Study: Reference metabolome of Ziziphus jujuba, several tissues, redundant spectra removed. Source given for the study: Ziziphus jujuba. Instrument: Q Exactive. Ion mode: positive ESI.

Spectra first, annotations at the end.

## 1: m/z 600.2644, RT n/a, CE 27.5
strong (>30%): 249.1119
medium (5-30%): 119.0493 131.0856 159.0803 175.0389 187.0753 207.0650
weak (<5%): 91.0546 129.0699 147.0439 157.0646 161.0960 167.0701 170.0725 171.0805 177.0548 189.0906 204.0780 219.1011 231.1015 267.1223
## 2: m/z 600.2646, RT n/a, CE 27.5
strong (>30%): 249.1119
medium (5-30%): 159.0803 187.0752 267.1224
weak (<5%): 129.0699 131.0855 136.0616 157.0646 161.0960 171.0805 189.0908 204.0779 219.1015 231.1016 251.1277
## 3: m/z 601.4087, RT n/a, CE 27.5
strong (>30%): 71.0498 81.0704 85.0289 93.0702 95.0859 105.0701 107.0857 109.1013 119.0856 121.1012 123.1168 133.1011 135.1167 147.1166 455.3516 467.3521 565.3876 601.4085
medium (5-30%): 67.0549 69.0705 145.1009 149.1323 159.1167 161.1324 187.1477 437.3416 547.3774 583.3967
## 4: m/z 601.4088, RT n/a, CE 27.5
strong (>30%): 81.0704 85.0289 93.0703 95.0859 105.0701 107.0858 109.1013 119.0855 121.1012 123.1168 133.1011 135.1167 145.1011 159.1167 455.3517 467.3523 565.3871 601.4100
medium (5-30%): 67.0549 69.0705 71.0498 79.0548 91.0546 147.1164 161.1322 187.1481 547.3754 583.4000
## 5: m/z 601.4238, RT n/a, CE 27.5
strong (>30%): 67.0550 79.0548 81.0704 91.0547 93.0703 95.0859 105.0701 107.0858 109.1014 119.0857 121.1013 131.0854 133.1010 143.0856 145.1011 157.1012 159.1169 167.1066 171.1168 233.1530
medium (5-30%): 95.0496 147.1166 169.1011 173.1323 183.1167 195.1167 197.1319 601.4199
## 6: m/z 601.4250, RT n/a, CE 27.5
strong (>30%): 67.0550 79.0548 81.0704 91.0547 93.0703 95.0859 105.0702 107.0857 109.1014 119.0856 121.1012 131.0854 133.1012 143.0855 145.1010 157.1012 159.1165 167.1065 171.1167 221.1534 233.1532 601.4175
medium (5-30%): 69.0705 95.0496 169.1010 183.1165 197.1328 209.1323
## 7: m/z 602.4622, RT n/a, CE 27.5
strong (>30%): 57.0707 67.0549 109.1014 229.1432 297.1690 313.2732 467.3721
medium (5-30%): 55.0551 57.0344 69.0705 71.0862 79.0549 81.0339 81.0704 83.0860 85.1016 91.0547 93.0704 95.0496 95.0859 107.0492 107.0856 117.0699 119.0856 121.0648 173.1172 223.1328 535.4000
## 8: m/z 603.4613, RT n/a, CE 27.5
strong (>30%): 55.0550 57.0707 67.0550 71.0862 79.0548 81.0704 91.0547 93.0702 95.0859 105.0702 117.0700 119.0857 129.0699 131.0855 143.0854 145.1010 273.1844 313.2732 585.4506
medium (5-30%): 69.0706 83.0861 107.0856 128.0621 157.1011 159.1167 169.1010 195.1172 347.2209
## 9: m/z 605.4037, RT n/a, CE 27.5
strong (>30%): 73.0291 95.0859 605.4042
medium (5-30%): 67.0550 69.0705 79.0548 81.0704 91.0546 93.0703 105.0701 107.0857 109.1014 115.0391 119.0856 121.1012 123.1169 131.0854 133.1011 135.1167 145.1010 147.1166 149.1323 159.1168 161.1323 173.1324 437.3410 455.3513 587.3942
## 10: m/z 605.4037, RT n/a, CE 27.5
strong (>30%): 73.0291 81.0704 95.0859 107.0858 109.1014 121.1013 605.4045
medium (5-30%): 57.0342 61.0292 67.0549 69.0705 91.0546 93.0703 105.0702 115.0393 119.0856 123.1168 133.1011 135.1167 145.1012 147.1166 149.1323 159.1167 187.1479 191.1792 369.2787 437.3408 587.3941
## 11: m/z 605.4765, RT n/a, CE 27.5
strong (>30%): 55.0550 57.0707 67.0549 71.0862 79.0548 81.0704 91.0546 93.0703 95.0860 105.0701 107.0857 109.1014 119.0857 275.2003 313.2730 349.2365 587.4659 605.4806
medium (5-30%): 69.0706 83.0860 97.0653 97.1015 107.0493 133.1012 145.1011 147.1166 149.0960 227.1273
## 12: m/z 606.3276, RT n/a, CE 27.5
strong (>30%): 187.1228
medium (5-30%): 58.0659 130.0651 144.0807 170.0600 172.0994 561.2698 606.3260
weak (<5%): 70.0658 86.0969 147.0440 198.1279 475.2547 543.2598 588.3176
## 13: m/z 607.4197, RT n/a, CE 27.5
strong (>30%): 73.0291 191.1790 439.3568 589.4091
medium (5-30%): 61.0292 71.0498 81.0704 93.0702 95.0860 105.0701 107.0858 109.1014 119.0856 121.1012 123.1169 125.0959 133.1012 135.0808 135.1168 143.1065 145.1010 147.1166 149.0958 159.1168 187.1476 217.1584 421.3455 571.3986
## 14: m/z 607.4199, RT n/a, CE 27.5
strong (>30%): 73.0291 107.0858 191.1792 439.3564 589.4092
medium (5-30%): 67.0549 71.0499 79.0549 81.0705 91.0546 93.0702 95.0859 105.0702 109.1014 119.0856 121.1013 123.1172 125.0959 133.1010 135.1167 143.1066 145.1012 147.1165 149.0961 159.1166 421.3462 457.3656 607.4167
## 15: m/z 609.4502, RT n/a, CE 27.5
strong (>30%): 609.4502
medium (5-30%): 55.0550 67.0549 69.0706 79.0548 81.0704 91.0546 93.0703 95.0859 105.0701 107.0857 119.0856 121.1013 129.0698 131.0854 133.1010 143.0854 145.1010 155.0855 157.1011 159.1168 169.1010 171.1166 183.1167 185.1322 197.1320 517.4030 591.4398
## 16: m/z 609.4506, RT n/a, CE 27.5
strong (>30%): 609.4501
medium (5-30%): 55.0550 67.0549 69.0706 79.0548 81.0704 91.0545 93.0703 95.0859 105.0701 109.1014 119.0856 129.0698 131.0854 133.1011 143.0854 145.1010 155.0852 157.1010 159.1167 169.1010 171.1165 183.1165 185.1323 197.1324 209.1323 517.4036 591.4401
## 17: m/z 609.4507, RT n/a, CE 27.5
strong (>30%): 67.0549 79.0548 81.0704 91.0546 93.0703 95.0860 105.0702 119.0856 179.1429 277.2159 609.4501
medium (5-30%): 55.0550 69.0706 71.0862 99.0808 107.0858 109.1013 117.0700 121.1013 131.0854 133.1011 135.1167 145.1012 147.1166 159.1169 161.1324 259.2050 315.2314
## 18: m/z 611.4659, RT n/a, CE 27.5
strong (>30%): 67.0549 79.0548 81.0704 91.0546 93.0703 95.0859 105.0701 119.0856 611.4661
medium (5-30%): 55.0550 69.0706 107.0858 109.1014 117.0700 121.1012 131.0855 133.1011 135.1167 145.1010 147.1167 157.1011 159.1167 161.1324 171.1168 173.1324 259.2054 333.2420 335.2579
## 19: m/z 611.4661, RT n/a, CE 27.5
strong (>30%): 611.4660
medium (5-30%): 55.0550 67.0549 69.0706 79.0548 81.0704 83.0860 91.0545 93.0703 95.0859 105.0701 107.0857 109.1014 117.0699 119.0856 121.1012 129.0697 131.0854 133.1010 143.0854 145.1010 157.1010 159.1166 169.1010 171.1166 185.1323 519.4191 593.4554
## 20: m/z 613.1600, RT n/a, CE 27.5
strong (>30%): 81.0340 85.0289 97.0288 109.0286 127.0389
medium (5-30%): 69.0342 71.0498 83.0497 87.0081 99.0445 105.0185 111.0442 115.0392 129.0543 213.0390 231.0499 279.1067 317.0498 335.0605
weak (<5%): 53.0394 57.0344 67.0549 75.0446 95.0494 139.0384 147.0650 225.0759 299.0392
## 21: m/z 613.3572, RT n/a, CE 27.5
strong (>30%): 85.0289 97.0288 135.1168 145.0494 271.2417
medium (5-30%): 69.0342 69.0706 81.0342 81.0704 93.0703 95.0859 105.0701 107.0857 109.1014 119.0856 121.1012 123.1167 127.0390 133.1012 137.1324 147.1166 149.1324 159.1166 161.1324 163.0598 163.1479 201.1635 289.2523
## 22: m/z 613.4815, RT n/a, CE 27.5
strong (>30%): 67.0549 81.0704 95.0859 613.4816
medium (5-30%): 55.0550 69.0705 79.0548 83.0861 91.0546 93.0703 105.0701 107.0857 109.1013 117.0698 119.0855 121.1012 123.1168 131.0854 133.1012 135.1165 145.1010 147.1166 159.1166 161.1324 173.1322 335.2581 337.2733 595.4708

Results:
1 (600.2644): [M+NH4]+ of C28H38O13. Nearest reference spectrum Lyoniresinol 9'-glucoside, COc1cc(C2c3c(cc(OC)c(O)c3OC)CC(CO)C2COC2OC(CO)C(O)C(O)C2O)cc(OC)c1O; the fit is partial, so an isomer is as likely. The spectrum does not separate it from COc1cc(C2c3c(cc(OC)c(O)c3OC)CC(COC3OC(CO)C(O)C(O)C3O)C2CO)cc(OC)c1O.
Peak formulas, by exact mass: 267.1223 = C14H19O5+; 249.1119 = C14H17O4+; 231.1015 = C14H15O3+; 219.1011 = C13H15O3+; 189.0906 = C12H13O2+; 187.0753 = C12H11O2+; 171.0805 = C12H11O+; 167.0701 = C9H11O3+; 161.0960 = C11H13O+; 159.0803 = C11H11O+; 157.0646 = C11H9O+; 131.0856 = C10H11+; 129.0699 = C10H9+; 91.0546 = C7H7+
2 (600.2646): C28H42NO13+; most likely C28H38O13 as [M+NH4]+. No structure assigned. Likely class: Lignan glycosides.
Structure candidates for C28H38O13 [M+NH4]+, most likely first: Lyoniresinol 9'-glucoside, COc1cc(C2c3c(cc(OC)c(O)c3OC)CC(CO)C2COC2OC(CO)C(O)C(O)C2O)cc(OC)c1O (0.26); Lyoniresinol 9-glucoside, COc1cc(C2c3c(cc(OC)c(O)c3OC)CC(COC3OC(CO)C(O)C(O)C3O)C2CO)cc(OC)c1O (0.07); other (0.67)
Peak formulas, by exact mass: 267.1224 = C14H19O5+; 249.1119 = C14H17O4+; 187.0752 = C12H11O2+; 159.0803 = C11H11O+; 131.0855 = C10H11+
3 (601.4087): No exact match. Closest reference: a known compound, C=C(C(=O)CC(C)C1CCC2(C)C3CCC4C(C)(C(=O)OC5OC(C)C(O)C(O)C5O)C(O)CCC45CC35CCC12C)C(C)C ([M+H]+ 631.4204), shifted by -30.0106 (-CH2O). So [M+H]+ of C36H56O7. The formula is firmer than the structure.
Peak formulas, by exact mass: 601.4085 = precursor; 565.3876 = C36H53O5+ loss of 2 H2O; 467.3521 = C31H47O3+ loss of C5H10O4; 455.3516 = C30H47O3+ loss of C6H10O4; 437.3416 = C30H45O2+ loss of C6H12O5; 187.1477 = C14H19+; 161.1324 = C12H17+; 159.1167 = C12H15+; 149.1323 = C11H17+; 147.1166 = C11H15+; 145.1009 = C11H13+; 135.1167 = C10H15+; 133.1011 = C10H13+; 123.1168 = C9H15+; 121.1012 = C9H13+; 119.0856 = C9H11+; 109.1013 = C8H13+; 107.0857 = C8H11+; 105.0701 = C8H9+; 95.0859 = C7H11+; 93.0702 = C7H9+; 85.0289 = C4H5O2+; 81.0704 = C6H9+; 71.0498 = C4H7O+; 69.0705 = C5H9+; 67.0549 = C5H7+
4 (601.4088): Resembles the [M+H]+ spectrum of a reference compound (C=C(C(=O)CC(C)C1CCC2(C)C3CCC4C(C)(C(=O)OC5OC(C)C(O)C(O)C5O)C(O)CCC45CC35CCC12C)C(C)C, m/z 631.4204); the precursor differs by -CH2O. Likely C36H56O7, observed as [M+H]+. The formula is firmer than the structure.
Peak formulas, by exact mass: 601.4100 = precursor; 583.4000 = C36H55O6+ loss of H2O; 467.3523 = C31H47O3+ loss of C5H10O4; 455.3517 = C30H47O3+ loss of C6H10O4; 187.1481 = C14H19+; 161.1322 = C12H17+; 159.1167 = C12H15+; 147.1164 = C11H15+; 145.1011 = C11H13+; 135.1167 = C10H15+; 133.1011 = C10H13+; 123.1168 = C9H15+; 121.1012 = C9H13+; 119.0855 = C9H11+; 109.1013 = C8H13+; 107.0858 = C8H11+; 105.0701 = C8H9+; 95.0859 = C7H11+; 93.0703 = C7H9+; 85.0289 = C4H5O2+; 81.0704 = C6H9+; 71.0498 = C4H7O+; 69.0705 = C5H9+; 67.0549 = C5H7+
5 (601.4238): Composition C40H57O4+; not identified further.
Peak formulas, by exact mass: 601.4199 = precursor; 233.1530 = C15H21O2+; 197.1319 = C15H17+; 195.1167 = C15H15+; 183.1167 = C14H15+; 173.1323 = C13H17+; 171.1168 = C13H15+; 169.1011 = C13H13+; 167.1066 = C10H15O2+; 159.1169 = C12H15+; 157.1012 = C12H13+; 147.1166 = C11H15+; 145.1011 = C11H13+; 143.0856 = C11H11+; 133.1010 = C10H13+; 131.0854 = C10H11+; 121.1013 = C9H13+; 119.0857 = C9H11+; 109.1014 = C8H13+; 107.0858 = C8H11+; 105.0701 = C8H9+; 95.0859 = C7H11+; 95.0496 = C6H7O+; 93.0703 = C7H9+; 91.0547 = C7H7+; 81.0704 = C6H9+; 79.0548 = C6H7+; 67.0550 = C5H7+
6 (601.4250): Composition C40H57O4+; not identified further.
Peak formulas, by exact mass: 233.1532 = C15H21O2+; 221.1534 = C14H21O2+; 209.1323 = C16H17+; 197.1328 = C15H17+; 183.1165 = C14H15+; 171.1167 = C13H15+; 169.1010 = C13H13+; 167.1065 = C10H15O2+; 159.1165 = C12H15+; 157.1012 = C12H13+; 145.1010 = C11H13+; 143.0855 = C11H11+; 133.1012 = C10H13+; 131.0854 = C10H11+; 121.1012 = C9H13+; 119.0856 = C9H11+; 109.1014 = C8H13+; 107.0857 = C8H11+; 105.0702 = C8H9+; 95.0859 = C7H11+; 95.0496 = C6H7O+; 93.0703 = C7H9+; 91.0547 = C7H7+; 81.0704 = C6H9+; 79.0548 = C6H7+; 69.0705 = C5H9+; 67.0550 = C5H7+
7 (602.4622): C33H64NO8+; most likely C33H60O8 as [M+NH4]+. No structure assigned.
Peak formulas, by exact mass: 535.4000 = C32H55O6+ loss of CH9NO2; 313.2732 = C19H37O3+; 297.1690 = C16H25O5+; 229.1432 = C12H21O4+; 223.1328 = C13H19O3+; 173.1172 = C9H17O3+; 121.0648 = C8H9O+; 119.0856 = C9H11+; 117.0699 = C9H9+; 109.1014 = C8H13+; 107.0856 = C8H11+; 107.0492 = C7H7O+; 95.0859 = C7H11+; 95.0496 = C6H7O+; 93.0704 = C7H9+; 91.0547 = C7H7+; 85.1016 = C6H13+; 83.0860 = C6H11+; 81.0704 = C6H9+; 81.0339 = C5H5O+; 79.0549 = C6H7+; 71.0862 = C5H11+; 69.0705 = C5H9+; 67.0549 = C5H7+; 57.0707 = C4H9+; 57.0344 = C3H5O+; 55.0551 = C4H7+
8 (603.4613): C37H63O6+; most likely C37H66O8 as [M+H-2H2O]+. No structure assigned.
Peak formulas, by exact mass: 585.4506 = C37H61O5+ loss of H2O; 313.2732 = C19H37O3+; 273.1844 = C18H25O2+; 195.1172 = C15H15+; 169.1010 = C13H13+; 159.1167 = C12H15+; 157.1011 = C12H13+; 145.1010 = C11H13+; 143.0854 = C11H11+; 131.0855 = C10H11+; 129.0699 = C10H9+; 128.0621 = C10H8+•; 119.0857 = C9H11+; 117.0700 = C9H9+; 107.0856 = C8H11+; 105.0702 = C8H9+; 95.0859 = C7H11+; 93.0702 = C7H9+; 91.0547 = C7H7+; 83.0861 = C6H11+; 81.0704 = C6H9+; 79.0548 = C6H7+; 71.0862 = C5H11+; 69.0706 = C5H9+; 67.0550 = C5H7+; 57.0707 = C4H9+; 55.0550 = C4H7+
9 (605.4037): C35H57O8+; most likely C35H56O8 as [M+H]+. No structure assigned.
Peak formulas, by exact mass: 605.4042 = precursor; 587.3942 = C35H55O7+ loss of H2O; 455.3513 = C30H47O3+ loss of C5H10O5; 437.3410 = C30H45O2+ loss of C5H12O6; 173.1324 = C13H17+; 161.1323 = C12H17+; 159.1168 = C12H15+; 149.1323 = C11H17+; 147.1166 = C11H15+; 145.1010 = C11H13+; 135.1167 = C10H15+; 133.1011 = C10H13+; 131.0854 = C10H11+; 123.1169 = C9H15+; 121.1012 = C9H13+; 119.0856 = C9H11+; 115.0391 = C5H7O3+; 109.1014 = C8H13+; 107.0857 = C8H11+; 105.0701 = C8H9+; 95.0859 = C7H11+; 93.0703 = C7H9+; 91.0546 = C7H7+; 81.0704 = C6H9+; 79.0548 = C6H7+; 73.0291 = C3H5O2+; 69.0705 = C5H9+; 67.0550 = C5H7+
10 (605.4037): C35H57O8+; most likely C35H56O8 as [M+H]+. No structure assigned.
Peak formulas, by exact mass: 605.4045 = precursor; 587.3941 = C35H55O7+ loss of H2O; 437.3408 = C30H45O2+ loss of C5H12O6; 369.2787 = C25H37O2+; 191.1792 = C14H23+; 187.1479 = C14H19+; 159.1167 = C12H15+; 149.1323 = C11H17+; 147.1166 = C11H15+; 145.1012 = C11H13+; 135.1167 = C10H15+; 133.1011 = C10H13+; 123.1168 = C9H15+; 121.1013 = C9H13+; 119.0856 = C9H11+; 115.0393 = C5H7O3+; 109.1014 = C8H13+; 107.0858 = C8H11+; 105.0702 = C8H9+; 95.0859 = C7H11+; 93.0703 = C7H9+; 91.0546 = C7H7+; 81.0704 = C6H9+; 73.0291 = C3H5O2+; 69.0705 = C5H9+; 67.0549 = C5H7+; 61.0292 = C2H5O2+; 57.0342 = C3H5O+
11 (605.4765): Composition C37H65O6+; not identified further.
Peak formulas, by exact mass: 605.4806 = precursor; 587.4659 = C37H63O5+ loss of H2O; 275.2003 = C18H27O2+; 227.1273 = C12H19O4+; 149.0960 = C10H13O+; 147.1166 = C11H15+; 145.1011 = C11H13+; 133.1012 = C10H13+; 119.0857 = C9H11+; 109.1014 = C8H13+; 107.0857 = C8H11+; 107.0493 = C7H7O+; 105.0701 = C8H9+; 97.1015 = C7H13+; 97.0653 = C6H9O+; 95.0860 = C7H11+; 93.0703 = C7H9+; 91.0546 = C7H7+; 83.0860 = C6H11+; 81.0704 = C6H9+; 79.0548 = C6H7+; 71.0862 = C5H11+; 69.0706 = C5H9+; 67.0549 = C5H7+; 57.0707 = C4H9+; 55.0550 = C4H7+
12 (606.3276): C33H44N5O6+; most likely C33H43N5O6 as [M+H]+. No structure assigned.
Peak formulas, by exact mass: 606.3260 = precursor; 588.3176 = C33H42N5O5+ loss of H2O; 561.2698 = C31H37N4O6+ loss of C2H7N; 475.2547 = C24H35N4O6+ loss of C9H9N; 198.1279 = C14H16N+; 187.1228 = C12H15N2+; 170.0600 = C11H8NO+; 144.0807 = C10H10N+; 130.0651 = C9H8N+; 58.0659 = C3H8N+
13 (607.4197): C35H59O8+; most likely C35H58O8 as [M+H]+. No structure assigned.
Peak formulas, by exact mass: 589.4091 = C35H57O7+ loss of H2O; 571.3986 = C35H55O6+ loss of 2 H2O; 439.3568 = C30H47O2+ loss of C5H12O6; 217.1584 = C15H21O+; 191.1790 = C14H23+; 187.1476 = C14H19+; 159.1168 = C12H15+; 149.0958 = C10H13O+; 147.1166 = C11H15+; 145.1010 = C11H13+; 143.1065 = C8H15O2+; 135.1168 = C10H15+; 135.0808 = C9H11O+; 133.1012 = C10H13+; 125.0959 = C8H13O+; 123.1169 = C9H15+; 121.1012 = C9H13+; 119.0856 = C9H11+; 109.1014 = C8H13+; 107.0858 = C8H11+; 105.0701 = C8H9+; 95.0860 = C7H11+; 93.0702 = C7H9+; 81.0704 = C6H9+; 73.0291 = C3H5O2+; 71.0498 = C4H7O+; 61.0292 = C2H5O2+
14 (607.4199): C35H59O8+; most likely C35H58O8 as [M+H]+. No structure assigned.
Peak formulas, by exact mass: 607.4167 = precursor; 589.4092 = C35H57O7+ loss of H2O; 439.3564 = C30H47O2+ loss of C5H12O6; 191.1792 = C14H23+; 159.1166 = C12H15+; 149.0961 = C10H13O+; 147.1165 = C11H15+; 145.1012 = C11H13+; 143.1066 = C8H15O2+; 135.1167 = C10H15+; 133.1010 = C10H13+; 125.0959 = C8H13O+; 123.1172 = C9H15+; 121.1013 = C9H13+; 119.0856 = C9H11+; 109.1014 = C8H13+; 107.0858 = C8H11+; 105.0702 = C8H9+; 95.0859 = C7H11+; 93.0702 = C7H9+; 91.0546 = C7H7+; 81.0705 = C6H9+; 79.0549 = C6H7+; 73.0291 = C3H5O2+; 71.0499 = C4H7O+; 67.0549 = C5H7+
15 (609.4502): Composition C39H61O5+; not identified further.
Peak formulas, by exact mass: 609.4502 = precursor; 591.4398 = C39H59O4+ loss of H2O; 517.4030 = C36H53O2+ loss of C3H8O3; 197.1320 = C15H17+; 185.1322 = C14H17+; 183.1167 = C14H15+; 171.1166 = C13H15+; 169.1010 = C13H13+; 159.1168 = C12H15+; 157.1011 = C12H13+; 155.0855 = C12H11+; 145.1010 = C11H13+; 143.0854 = C11H11+; 133.1010 = C10H13+; 131.0854 = C10H11+; 129.0698 = C10H9+; 121.1013 = C9H13+; 119.0856 = C9H11+; 107.0857 = C8H11+; 105.0701 = C8H9+; 95.0859 = C7H11+; 93.0703 = C7H9+; 91.0546 = C7H7+; 81.0704 = C6H9+; 79.0548 = C6H7+; 69.0706 = C5H9+; 67.0549 = C5H7+; 55.0550 = C4H7+
16 (609.4506): Composition C39H61O5+; not identified further.
Peak formulas, by exact mass: 609.4501 = precursor; 591.4401 = C39H59O4+ loss of H2O; 517.4036 = C36H53O2+ loss of C3H8O3; 209.1323 = C16H17+; 197.1324 = C15H17+; 185.1323 = C14H17+; 183.1165 = C14H15+; 171.1165 = C13H15+; 169.1010 = C13H13+; 159.1167 = C12H15+; 157.1010 = C12H13+; 155.0852 = C12H11+; 145.1010 = C11H13+; 143.0854 = C11H11+; 133.1011 = C10H13+; 131.0854 = C10H11+; 129.0698 = C10H9+; 119.0856 = C9H11+; 109.1014 = C8H13+; 105.0701 = C8H9+; 95.0859 = C7H11+; 93.0703 = C7H9+; 91.0545 = C7H7+; 81.0704 = C6H9+; 79.0548 = C6H7+; 69.0706 = C5H9+; 67.0549 = C5H7+; 55.0550 = C4H7+
17 (609.4507): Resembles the [M+H]+ spectrum of DG 36:6 (m/z 613.4827); the precursor differs by -H4. Likely C39H60O5, observed as [M+H]+. Treat the relationship as a lead only.
Peak formulas, by exact mass: 609.4501 = precursor; 259.2050 = C18H27O+; 179.1429 = C12H19O+; 161.1324 = C12H17+; 159.1169 = C12H15+; 147.1166 = C11H15+; 145.1012 = C11H13+; 135.1167 = C10H15+; 133.1011 = C10H13+; 131.0854 = C10H11+; 121.1013 = C9H13+; 119.0856 = C9H11+; 117.0700 = C9H9+; 109.1013 = C8H13+; 107.0858 = C8H11+; 105.0702 = C8H9+; 99.0808 = C6H11O+; 95.0860 = C7H11+; 93.0703 = C7H9+; 91.0546 = C7H7+; 81.0704 = C6H9+; 79.0548 = C6H7+; 71.0862 = C5H11+; 69.0706 = C5H9+; 67.0549 = C5H7+; 55.0550 = C4H7+
18 (611.4659): Composition C39H63O5+; not identified further.
Peak formulas, by exact mass: 611.4661 = precursor; 335.2579 = C21H35O3+; 333.2420 = C21H33O3+; 259.2054 = C18H27O+; 173.1324 = C13H17+; 171.1168 = C13H15+; 161.1324 = C12H17+; 159.1167 = C12H15+; 157.1011 = C12H13+; 147.1167 = C11H15+; 145.1010 = C11H13+; 135.1167 = C10H15+; 133.1011 = C10H13+; 131.0855 = C10H11+; 121.1012 = C9H13+; 119.0856 = C9H11+; 117.0700 = C9H9+; 109.1014 = C8H13+; 107.0858 = C8H11+; 105.0701 = C8H9+; 95.0859 = C7H11+; 93.0703 = C7H9+; 91.0546 = C7H7+; 81.0704 = C6H9+; 79.0548 = C6H7+; 69.0706 = C5H9+; 67.0549 = C5H7+; 55.0550 = C4H7+
19 (611.4661): Composition C39H63O5+; not identified further.
Peak formulas, by exact mass: 611.4660 = precursor; 593.4554 = C39H61O4+ loss of H2O; 519.4191 = C36H55O2+ loss of C3H8O3; 185.1323 = C14H17+; 171.1166 = C13H15+; 169.1010 = C13H13+; 159.1166 = C12H15+; 157.1010 = C12H13+; 145.1010 = C11H13+; 143.0854 = C11H11+; 133.1010 = C10H13+; 131.0854 = C10H11+; 129.0697 = C10H9+; 121.1012 = C9H13+; 119.0856 = C9H11+; 117.0699 = C9H9+; 109.1014 = C8H13+; 107.0857 = C8H11+; 105.0701 = C8H9+; 95.0859 = C7H11+; 93.0703 = C7H9+; 91.0545 = C7H7+; 83.0860 = C6H11+; 81.0704 = C6H9+; 79.0548 = C6H7+; 69.0706 = C5H9+; 67.0549 = C5H7+; 55.0550 = C4H7+
20 (613.1600): C23H33O19+; most likely C23H32O19 as [M+H]+. No structure assigned.
Peak formulas, by exact mass: 335.0605 = C12H15O11+; 317.0498 = C12H13O10+; 231.0499 = C9H11O7+; 213.0390 = C9H9O6+; 147.0650 = C6H11O4+; 129.0543 = C6H9O3+; 127.0389 = C6H7O3+; 115.0392 = C5H7O3+; 111.0442 = C6H7O2+; 109.0286 = C6H5O2+; 105.0185 = C3H5O4+; 99.0445 = C5H7O2+; 97.0288 = C5H5O2+; 95.0494 = C6H7O+; 87.0081 = C3H3O3+; 85.0289 = C4H5O2+; 83.0497 = C5H7O+; 81.0340 = C5H5O+; 71.0498 = C4H7O+; 69.0342 = C4H5O+; 57.0344 = C3H5O+; 53.0394 = C4H5+
21 (613.3572): Composition C32H53O11+; not identified further. Likely class: Prenol lipids.
Peak formulas, by exact mass: 289.2523 = C20H33O+; 271.2417 = C20H31+; 201.1635 = C15H21+; 163.1479 = C12H19+; 163.0598 = C6H11O5+; 161.1324 = C12H17+; 159.1166 = C12H15+; 149.1324 = C11H17+; 147.1166 = C11H15+; 145.0494 = C6H9O4+; 137.1324 = C10H17+; 135.1168 = C10H15+; 133.1012 = C10H13+; 127.0390 = C6H7O3+; 123.1167 = C9H15+; 121.1012 = C9H13+; 119.0856 = C9H11+; 109.1014 = C8H13+; 107.0857 = C8H11+; 105.0701 = C8H9+; 97.0288 = C5H5O2+; 95.0859 = C7H11+; 93.0703 = C7H9+; 85.0289 = C4H5O2+; 81.0704 = C6H9+; 81.0342 = C5H5O+; 69.0706 = C5H9+; 69.0342 = C4H5O+
22 (613.4815): C39H65O5+; most likely C39H64O5 as [M+H]+. No structure assigned.
Peak formulas, by exact mass: 613.4816 = precursor; 337.2733 = C21H37O3+; 335.2581 = C21H35O3+; 173.1322 = C13H17+; 161.1324 = C12H17+; 159.1166 = C12H15+; 147.1166 = C11H15+; 145.1010 = C11H13+; 135.1165 = C10H15+; 133.1012 = C10H13+; 131.0854 = C10H11+; 123.1168 = C9H15+; 121.1012 = C9H13+; 119.0855 = C9H11+; 117.0698 = C9H9+; 109.1013 = C8H13+; 107.0857 = C8H11+; 105.0701 = C8H9+; 95.0859 = C7H11+; 93.0703 = C7H9+; 91.0546 = C7H7+; 83.0861 = C6H11+; 81.0704 = C6H9+; 79.0548 = C6H7+; 69.0705 = C5H9+; 67.0549 = C5H7+; 55.0550 = C4H7+
